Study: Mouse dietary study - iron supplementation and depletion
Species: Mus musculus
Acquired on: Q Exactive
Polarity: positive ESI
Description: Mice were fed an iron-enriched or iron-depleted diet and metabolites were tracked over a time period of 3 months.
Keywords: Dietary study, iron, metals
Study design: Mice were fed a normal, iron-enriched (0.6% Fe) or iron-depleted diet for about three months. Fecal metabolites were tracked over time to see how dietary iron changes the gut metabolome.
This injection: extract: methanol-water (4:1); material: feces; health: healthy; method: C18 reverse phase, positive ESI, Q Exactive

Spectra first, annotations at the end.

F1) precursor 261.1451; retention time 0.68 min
84.0451|0.03 [C4H6NO+];
84.0815|0.11 [C5H10N+];
86.0971|1.00 [C5H12N+];
102.0555|0.03 [C4H8NO2+];
110.0720|0.02;
114.0667|0.02;
129.1024|0.04 [C6H13N2O+];
130.0498|0.04 [C5H8NO3+];
130.0866|0.03 [C6H12NO2+];
133.0319|0.02;
147.1127|0.02 [C6H15N2O2+];
148.0605|0.23 [C5H10NO4+];
215.1397|0.02 [C10H19N2O3+];
261.1458|0.13 [C11H21N2O5+ (precursor)]
F2) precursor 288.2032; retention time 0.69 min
84.0815|0.12 [C5H10N+];
86.0970|0.30 [C5H12N+];
115.0873|0.04 [C5H11N2O+];
116.0711|0.11 [C5H10NO2+];
129.1028|0.07 [C6H13N2O+];
130.0867|0.09 [C6H12NO2+];
147.1131|0.04 [C6H15N2O2+];
156.1135|0.09 [C7H14N3O+];
158.0928|0.08 [C6H12N3O2+];
171.1494|0.05;
172.1085|0.08;
175.1192|0.45 [C6H15N4O2+];
271.1760|0.08 [C12H23N4O3+];
288.2032|1.00 [C12H26N5O3+ (precursor)]
F3) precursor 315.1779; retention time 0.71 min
89.0425|0.10;
112.0872|0.13 [C5H10N3+];
115.0870|0.16 [C5H11N2O+];
116.0710|0.30 [C5H10NO2+];
175.1192|0.27 [C6H15N4O2+];
183.0883|0.13 [C7H11N4O2+];
200.1145|0.24 [C7H14N5O2+];
213.1239|0.14 [C10H17N2O3+];
218.1251|0.25 [C7H16N5O3+];
239.1028|0.22;
255.1454|0.15 [C11H19N4O3+];
272.1720|1.00 [C11H22N5O3+];
298.1514|0.46 [C12H20N5O4+];
315.1783|0.94 [C12H23N6O4+ (precursor)]
F4) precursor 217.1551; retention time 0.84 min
80.9487|0.09;
84.0453|0.11 [C4H6NO+];
84.0815|0.09 [C5H10N+];
86.0972|0.07 [C5H12N+];
100.0763|0.43 [C5H10NO+];
112.0766|0.18 [C6H10NO+];
116.0712|0.11 [C5H10NO2+];
118.0867|0.98 [C5H12NO2+];
130.0865|0.05 [C6H12NO2+];
154.1230|0.40 [C9H16NO+];
171.1496|0.42 [C9H19N2O+];
175.1199|0.07;
200.1285|1.00 [C10H18NO3+];
217.1550|1.00 [C10H21N2O3+ (precursor)]
F5) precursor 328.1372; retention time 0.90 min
86.0971|0.03;
87.0447|0.20 [C4H7O2+];
104.1076|1.00 [C5H14NO+];
120.0812|0.07 [C8H10N+];
126.0894|0.16 [C5H13NNaO+];
132.0810|0.03;
146.1178|0.68 [C7H16NO2+];
166.0863|0.06 [C9H12NO2+];
178.0863|0.03;
183.0269|0.03;
264.1232|0.05;
292.1181|0.09;
310.1290|0.15;
328.1374|0.09 [C13H23NNaO7+ (precursor)]
F6) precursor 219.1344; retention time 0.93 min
84.0813|0.02;
86.0971|0.84 [C5H12N+];
87.0559|0.08 [C3H7N2O+];
105.0660|0.02;
120.0809|0.04;
128.1075|0.08;
132.1022|1.00 [C6H14NO2+];
155.1177|0.02 [C8H15N2O+];
173.1288|0.92 [C8H17N2O2+];
175.1187|0.03;
191.0812|0.02;
201.1236|0.12 [C9H17N2O3+];
202.0502|0.02;
219.1341|0.27 [C9H19N2O4+ (precursor)]
F7) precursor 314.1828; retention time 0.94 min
100.0764|0.08 [C5H10NO+];
115.0872|0.08 [C5H11N2O+];
116.0710|0.48 [C5H10NO2+];
133.0321|0.06;
139.0871|0.09 [C7H11N2O+];
142.0978|0.09 [C6H12N3O+];
157.0974|0.08 [C7H13N2O2+];
158.0813|0.05 [C7H12NO3+];
173.0925|0.07 [C7H13N2O3+];
182.0930|0.06 [C8H12N3O2+];
199.1193|0.21 [C8H15N4O2+];
217.1297|0.19 [C8H17N4O3+];
255.1343|0.21 [C12H19N2O4+];
314.1826|1.00 [C13H24N5O4+ (precursor)]
F8) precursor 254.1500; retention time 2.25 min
84.9604|0.04;
98.0607|0.02;
112.0758|0.02;
120.0817|0.01;
125.0712|0.03;
167.1180|0.08 [C9H15N2O+];
194.1289|0.11 [C10H16N3O+];
195.1131|1.00 [C10H15N2O2+];
212.1396|0.10 [C10H18N3O2+];
212.9470|0.04;
230.9565|0.04;
254.1501|0.37 [C12H20N3O3+ (precursor)]
F9) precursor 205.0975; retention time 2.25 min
118.0656|0.11 [C8H8N+];
132.0811|0.05 [C9H10N+];
142.0652|0.01 [C10H8N+];
143.0733|0.01;
144.0811|0.13 [C10H10N+];
146.0603|0.80 [C9H8NO+];
159.0919|0.09 [C10H11N2+];
163.9403|0.01;
170.0601|0.05 [C11H8NO+];
188.0709|1.00 [C11H10NO2+];
205.0981|0.01 [C11H13N2O2+ (precursor)]
F10) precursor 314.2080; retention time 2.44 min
83.0610|0.02 [C4H7N2+];
84.0813|0.02 [C5H10N+];
86.0972|0.02 [C5H12N+];
95.0611|0.08 [C5H7N2+];
110.0718|0.40 [C5H8N3+];
112.0872|0.04 [C5H10N3+];
116.0708|0.02 [C5H10NO2+];
156.0770|0.17 [C6H10N3O2+];
253.1912|0.03 [C14H25N2O2+];
268.2023|0.31 [C14H26N3O2+];
269.1862|0.02 [C14H25N2O3+];
270.2180|0.03 [C14H28N3O2+];
311.1362|0.01;
314.2077|1.00 [C15H28N3O4+ (precursor)]
F11) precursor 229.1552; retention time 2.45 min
86.0971|0.48 [C5H12N+];
116.0711|1.00 [C5H10NO2+];
229.1551|0.14 [C11H21N2O3+ (precursor)]
F12) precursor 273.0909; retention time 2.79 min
84.0815|0.02;
86.0972|0.03 [C5H12N+];
106.0656|0.07 [C7H8N+];
133.0321|0.11 [C5H9O2S+];
133.0763|0.01;
141.0663|0.02;
161.0712|0.80 [C9H9N2O+];
163.0866|0.02;
179.0818|0.09 [C9H11N2O2+];
195.0774|0.02;
209.0747|0.18 [C10H13N2OS+];
227.0858|0.02;
255.0798|0.04 [C11H15N2O3S+];
273.0906|1.00 [C11H17N2O4S+ (precursor)]
F13) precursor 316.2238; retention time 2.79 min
86.0971|1.00 [C5H12N+];
87.0447|0.12 [C4H7O2+];
100.0762|0.10 [C5H10NO+];
116.0712|0.06 [C5H10NO2+];
154.1231|0.08 [C9H16NO+];
182.1176|0.05 [C10H16NO2+];
199.1444|0.24 [C10H19N2O2+];
199.1808|0.42 [C11H23N2O+];
203.1394|0.07 [C9H19N2O3+];
217.1552|0.15 [C10H21N2O3+];
227.1756|0.14 [C12H23N2O2+];
293.0446|0.04;
299.1966|0.15 [C15H27N2O4+];
316.2229|0.11 [C15H30N3O4+ (precursor)]
F14) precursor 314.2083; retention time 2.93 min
84.0815|0.04 [C5H10N+];
86.0971|0.06 [C5H12N+];
100.0762|0.16 [C5H10NO+];
103.0394|0.03;
116.0711|0.69 [C5H10NO2+];
150.0555|0.05 [C8H8NO2+];
153.1388|0.09 [C9H17N2+];
154.1230|0.05 [C9H16NO+];
182.1182|0.16 [C10H16NO2+];
199.1444|1.00 [C10H19N2O2+];
215.1391|0.21 [C10H19N2O3+];
296.0762|0.03;
297.1822|0.08 [C15H25N2O4+];
314.2082|0.14 [C15H28N3O4+ (precursor)]
F15) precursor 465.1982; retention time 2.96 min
86.0971|0.02;
91.0549|0.03;
114.0551|0.01;
116.0711|0.24 [C5H10NO2+];
119.0495|0.03;
120.0814|0.01;
136.0759|1.00 [C8H10NO+];
159.0764|0.08 [C6H11N2O3+];
187.0712|0.06 [C7H11N2O4+];
279.1339|0.12 [C14H19N2O4+];
305.1130|0.09 [C15H17N2O5+];
311.1544|0.01;
322.1405|0.03;
350.1354|0.05 [C16H20N3O6+]
F16) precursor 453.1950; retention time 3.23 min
84.0817|0.03 [C5H10N+];
86.0973|0.04 [C5H12N+];
128.0319|0.03 [C3H7NNaO3+];
138.0531|0.08 [C5H9NNaO2+];
241.1159|0.24;
243.0583|0.07;
251.1369|0.04 [C11H20N2NaO3+];
308.1595|0.04 [C13H23N3NaO4+];
311.1242|0.03 [C14H19N2O6+];
338.1689|0.51 [C14H25N3NaO5+];
356.1441|0.11 [C13H23N3NaO7+];
408.1750|0.07 [C17H27N3NaO7+];
436.1694|0.07 [C18H27N3NaO8+];
453.1954|1.00 [C18H30N4NaO8+ (precursor)]
F17) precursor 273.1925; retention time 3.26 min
86.0969|0.12 [C5H12N+];
100.0762|0.13 [C5H10NO+];
132.1024|0.02;
142.0976|0.07 [C6H12N3O+];
160.1083|0.75 [C6H14N3O2+];
167.1543|0.05 [C10H19N2+];
168.1386|0.24 [C10H18NO+];
210.1608|0.03 [C11H20N3O+];
211.1447|0.02;
213.1599|0.09 [C11H21N2O2+];
214.1440|0.62 [C11H20NO3+];
255.0769|0.03;
256.1662|0.05 [C12H22N3O3+];
273.1922|1.00 [C12H25N4O3+ (precursor)]
F18) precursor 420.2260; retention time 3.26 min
86.0971|0.04 [C5H12N+];
100.0762|0.26 [C5H10NO+];
114.0555|0.05 [C5H8NO2+];
116.0710|0.43 [C5H10NO2+];
136.0759|0.13 [C8H10NO+];
142.0977|0.38 [C6H12N3O+];
217.1334|0.15 [C13H17N2O+];
218.1179|0.12 [C13H16NO2+];
260.1396|0.12 [C14H18N3O2+];
288.1341|0.08 [C15H18N3O3+];
305.1618|0.07 [C15H21N4O3+];
323.1713|0.15 [C15H23N4O4+];
361.1767|0.04 [C19H25N2O5+];
420.2245|1.00 [C20H30N5O5+ (precursor)]
F19) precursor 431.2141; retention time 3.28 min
86.0971|1.00 [C5H12N+];
112.0398|0.04 [C5H6NO2+];
116.0710|0.43 [C5H10NO2+];
129.0661|0.03;
157.0610|0.03;
175.0715|0.05 [C6H11N2O4+];
185.0559|0.07 [C7H9N2O4+];
203.0665|0.10 [C7H11N2O5+];
229.1549|0.09 [C11H21N2O3+];
253.1185|0.02;
270.1450|0.08 [C12H20N3O4+];
271.1290|0.05 [C12H19N2O5+];
298.1399|0.20 [C13H20N3O5+];
316.1504|0.05 [C13H22N3O6+]
F20) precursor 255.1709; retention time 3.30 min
83.0498|0.01;
84.0815|0.01;
86.0970|0.01 [C5H12N+];
107.0611|0.01;
108.0691|0.01;
116.0709|0.01 [C5H10NO2+];
120.0811|0.01;
152.1067|0.01 [C9H14NO+];
191.1550|0.03 [C12H19N2+];
213.9238|0.01;
219.1495|0.25 [C13H19N2O+];
235.0835|0.02;
237.1598|0.22 [C13H21N2O2+];
255.1705|1.00 [C13H23N2O3+ (precursor)]

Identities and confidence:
F1 (261.1451): C11H20N2O5, seen as [M+H]+. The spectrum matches Leu-Glu, CC(C)CC(N)C(=O)NC(CCC(=O)O)C(=O)O (MSI level 2). A positional isomer or stereoisomer could give the same spectrum.
F2 (288.2032): Level 3: C12H25N5O3 | [M+H]+ | isoleucylarginine or isomer | CCC(C)C(N)C(=O)NC(CCCN=C(N)N)C(=O)O
F3 (315.1779): C12H23N6O4+; most likely C12H22N6O4 as [M+H]+. No structure assigned.
F4 (217.1551): C10H21N2O3+; most likely C10H20N2O3 as [M+H]+. No structure assigned. Likely class: Carboxylic acids and derivatives.
Chance of each structure for C10H20N2O3 [M+H]+: 2-(5-aminopentanoylamino)-3-methylbutanoic acid, CC(C)C(NC(=O)CCCCN)C(=O)O, p=14%; something else, p=86%
F5 (328.1372): Tentative composition C13H23NNaO7+. Another ion of the same compound would help confirm this.
F6 (219.1344): Level 2: Serylleucine | C9H18N2O4 | [M+H]+ | CC(C)CC(NC(=O)C(N)CO)C(=O)O Stereochemistry is not determined.
F7 (314.1828): C13H24N5O4+; most likely C13H23N5O4 as [M+H]+. No structure assigned.
Chance of each structure for C13H23N5O4 [M+H]+: NC(N)=NCCCCC(=O)NCC(=O)N1CCCC1C(=O)O (in silico), p=20%; something else, p=80%
F8 (254.1500): C12H20N3O3+; most likely C12H19N3O3 as [M+H]+. No structure assigned. Likely class: Carboxylic acids and derivatives.
Chance of each structure for C12H19N3O3 [M+H]+: CC(=O)NCCCC1NC(=O)C2CCCN2C1=O (in silico), p=22%; something else, p=78%
F9 (205.0975): Putatively Tryptophan (C11H12N2O2, [M+H]+): NC(Cc1c[nH]c2ccccc12)C(=O)O The spectrum does not separate it from O=C(O)CNCc1c[nH]c2ccccc12.
F10 (314.2080): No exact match. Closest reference: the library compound, CCCCCCCCC(=O)NC(Cc1c[nH]cn1)C(=O)O ([M+H]+ 296.1969), shifted by +18.0106 (+H2O). That gives C15H28N3O4+. Most simply water added: a hydrated form, or a less dehydrated ion of the same compound, position undetermined.
F11 (229.1552): C11H21N2O3+; most likely C11H20N2O3 as [M+H]+. No structure assigned. Likely class: Carboxylic acids and derivatives.
Chance of each structure for C11H20N2O3 [M+H]+: H-Ile-Pro-OH, CCC(C)C(N)C(=O)N1CCCC1C(=O)O, p=29%; Leucylproline, CC(C)CC(N)C(=O)N1CCCC1C(=O)O, p=17%; something else, p=54%
F12 (273.0909): C11H17N2O4S+; most likely C11H16N2O4S as [M+H]+. No structure assigned.
F13 (316.2238): C15H30N3O4+; most likely C15H29N3O4 as [M+H]+. No structure assigned.
Chance of each structure for C15H29N3O4 [M+H]+: Leu-Leu-Ala, CC(C)CC(N)C(=O)NC(CC(C)C)C(=O)NC(C)C(=O)O, p=13%; Leu-Ile-Ala, CCC(C)C(NC(=O)C(N)CC(C)C)C(=O)NC(C)C(=O)O, p=6%; Ile-Leu-Ala, CCC(C)C(N)C(=O)NC(CC(C)C)C(=O)NC(C)C(=O)O, p=5%; Ile-Ile-Ala, CCC(C)C(N)C(=O)NC(C(=O)NC(C)C(=O)O)C(C)CC, p=4%; something else, p=72%
F14 (314.2083): C15H28N3O4+; most likely C15H27N3O4 as [M+H]+. No structure assigned. Likely class: Carboxylic acids and derivatives.
F15 (465.1982): C21H29N4O8+; most likely C21H28N4O8 as [M+H]+. No structure assigned.
F16 (453.1950): C18H30N4NaO8+; most likely C18H30N4O8 as [M+Na]+. No structure assigned.
F17 (273.1925): C12H25N4O3+; most likely C12H24N4O3 as [M+H]+. No structure assigned.
Chance of each structure for C12H24N4O3 [M+H]+: CCC(C)C(NC(=O)CCCCNC(=N)N)C(=O)O (in silico), p=18%; CC(C)CC(NC(=O)CCCCNC(=N)N)C(=O)O (in silico), p=4%; something else, p=78%
F18 (420.2260): C20H30N5O5+; most likely C20H29N5O5 as [M+H]+. No structure assigned.
Chance of each structure for C20H29N5O5 [M+H]+: NC(N)=NCCCCC(=O)NC(Cc1ccc(O)cc1)C(=O)N1CCCC1C(=O)O (in silico), p=23%; something else, p=77%
F19 (431.2141): C18H31N4O8+; most likely C18H30N4O8 as [M+H]+. No structure assigned.
Chance of each structure for C18H30N4O8 [M+H]+: CC(C)CC(NC(=O)C(CO)NC(=O)C(N)CC(=O)O)C(=O)N1CCCC1C(=O)O (in silico), p=5%; CCC(C)C(NC(=O)C(CO)NC(=O)C(N)CC(=O)O)C(=O)N1CCCC1C(=O)O (in silico), p=5%; CC(C)CC(NC(=O)C(CC(=O)O)NC(=O)C(N)CO)C(=O)N1CCCC1C(=O)O (in silico), p=4%; something else, p=86%
F20 (255.1709): C13H23N2O3+; most likely C13H22N2O3 as [M+H]+. No structure assigned.
Chance of each structure for C13H22N2O3 [M+H]+: O=C(O)CCCCCCCCC(O)c1cnc[nH]1 (in silico), p=11%; something else, p=89%
